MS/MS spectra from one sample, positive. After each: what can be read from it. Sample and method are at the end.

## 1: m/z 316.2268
81.070[4] C6H9+
91.054[5] C7H7+
93.070[3] C7H9+
95.086[4] C7H11+
105.070[4] C8H9+
106.086[5] C4H12NO2+
119.086[7] C9H11+ loss of C11H19NO2
131.086[4]
133.101[8]
134.096[4] C9H12N+ loss of C11H18O2
147.117[6] C11H15+ loss of C9H15NO2
257.190[5] C18H25O+ loss of C2H5NO
275.200[28] C18H27O2+ loss of C2H3N
316.227[100] C20H30NO2+ (precursor)
What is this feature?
Composition C20H30NO2+; not identified further. Retention time: 4.0 min.

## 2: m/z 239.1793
67.055[16] C5H7+ loss of C13H16
71.049[10]
81.070[17] C6H9+ loss of C12H14
129.070[20] C10H9+ loss of C8H14
141.070[16] C11H9+ loss of C7H14
143.086[10] C11H11+ loss of C7H12
155.086[12] C12H11+ loss of C6H12
157.101[15] C12H13+ loss of C6H10
159.117[10] C12H15+ loss of C6H8
169.101[21] C13H13+ loss of C5H10
171.117[25] C13H15+ loss of C5H8
183.117[43] C14H15+ loss of C4H8
197.133[28] C15H17+ loss of C3H6
239.180[100] C18H23+ (precursor)
Identity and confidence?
Composition C18H23+; not identified further. Retention time: 4.0 min.

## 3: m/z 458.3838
59.061[5]
60.081[12] C3H10N+
69.070[5] C5H9+
81.070[4] C6H9+
83.086[5] C6H11+
85.029[100] C4H5O2+
93.070[3]
95.086[4] C7H11+
97.101[4] C7H13+
101.071[18]
105.070[4] C8H9+
144.102[4]
381.301[7] C23H41O4+ loss of C3H11NO
458.385[57] C26H52NO5+ (precursor)
What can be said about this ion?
CAR 19:0;O, C26H51NO5, [M+H]+; acylcarnitine by its class-specific fragments. The places of the oxygens and of any double bond are not determined. Retention time: 4.1 min.

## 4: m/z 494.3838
60.081[28] C3H10N+
67.055[19] C5H7+
69.070[7] C5H9+
79.054[10] C6H7+
81.070[25] C6H9+
85.029[100] C4H5O2+
93.070[17] C7H9+
95.086[23] C7H11+
107.086[14] C8H11+
109.101[10] C8H13+
121.101[20]
135.117[10] C10H15+
144.102[8] C7H14NO2+
494.385[95] C29H52NO5+ (precursor)
Annotation?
Fragments are those of a acylcarnitine. Mass fits CAR 22:3;O, C29H51NO5, as [M+H]+. Only the carbons, unsaturation and extra oxygens of the chain are known. Retention time: 4.1 min.

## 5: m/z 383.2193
71.086[4] C5H11+
81.070[3] C6H9+
95.086[2] C7H11+
99.081[3] C6H11O+
123.080[5] C8H11O+
131.086[3]
137.060[6] C8H9O2+
138.063[3]
179.068[3] C8H12NaO3+
179.143[24] C12H19O+
205.084[10] C10H14NaO3+ loss of C12H18O
293.210[6]
349.270[4]
383.220[100] C22H32NaO4+ (precursor)
Annotation?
C22H32NaO4+; most likely C22H32O4 as [M+Na]+. No structure assigned. Retention time: 4.2 min.
Chance of each structure for C22H32O4 [M+Na]+: Iloprost, CC#CCC(C)C(O)C=CC1C(O)CC2CC(=CCCCC(=O)O)CC21 (0.10) | none of these (0.90)

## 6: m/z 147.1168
55.055[6] C4H7+ loss of C7H8
67.055[13] C5H7+ loss of C6H8
69.070[6] C5H9+ loss of C6H6
79.054[13] C6H7+ loss of C5H8
81.070[11] C6H9+ loss of C5H6
91.054[94] C7H7+ loss of C4H8
92.058[5]
93.070[8] C7H9+ loss of C4H6
105.070[100] C8H9+ loss of C3H6
119.086[62] C9H11+ loss of C2H4
123.964[7]
129.070[9]
145.101[4]
147.117[95] C11H15+ (precursor)
What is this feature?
Composition C11H15+; not identified further. Retention time: 4.2 min.

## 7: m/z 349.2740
69.070[10] C5H9+
81.070[7] C6H9+
93.070[7] C7H9+
95.086[6] C7H11+
107.086[9] C8H11+
119.086[8] C9H11+
133.101[9]
135.081[6] C9H11O+
135.117[7] C10H15+
175.148[6] C13H19+ loss of C9H18O3
191.143[15]
303.268[19]
331.263[100] C22H35O2+ loss of H2O
332.267[11]
Which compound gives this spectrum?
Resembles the [M+H-H2O]+ spectrum of FA 18:3 (m/z 261.2213); the precursor differs by +C4H8O2. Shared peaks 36, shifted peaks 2. Ion formula C22H37O3+. The link is tentative. Retention time: 4.2 min.

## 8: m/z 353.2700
67.055[23] C5H7+
79.054[17] C6H7+
81.070[34] C6H9+
93.070[30] C7H9+
95.086[30] C7H11+
107.086[21] C8H11+
121.101[24]
131.086[16]
135.117[17] C10H15+
139.075[16]
163.148[18] C12H19+ loss of C9H18O4
243.211[32] C18H27+ loss of C3H10O4
261.221[34] C18H29O+ loss of C3H8O3
353.267[100] C21H37O4+ (precursor)
Identity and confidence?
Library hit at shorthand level: MG 18:3 | C21H36O4 | [M+H]+. Compound class: monoacylglycerol. Retention time: 4.2 min.

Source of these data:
Source given for the study: environmental samples
MS platform: Q Exactive
Preparation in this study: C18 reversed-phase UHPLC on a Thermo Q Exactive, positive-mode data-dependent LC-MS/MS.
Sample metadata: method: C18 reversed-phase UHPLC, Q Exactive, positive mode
Dataset: EMP 500 Metabolomics
Tags: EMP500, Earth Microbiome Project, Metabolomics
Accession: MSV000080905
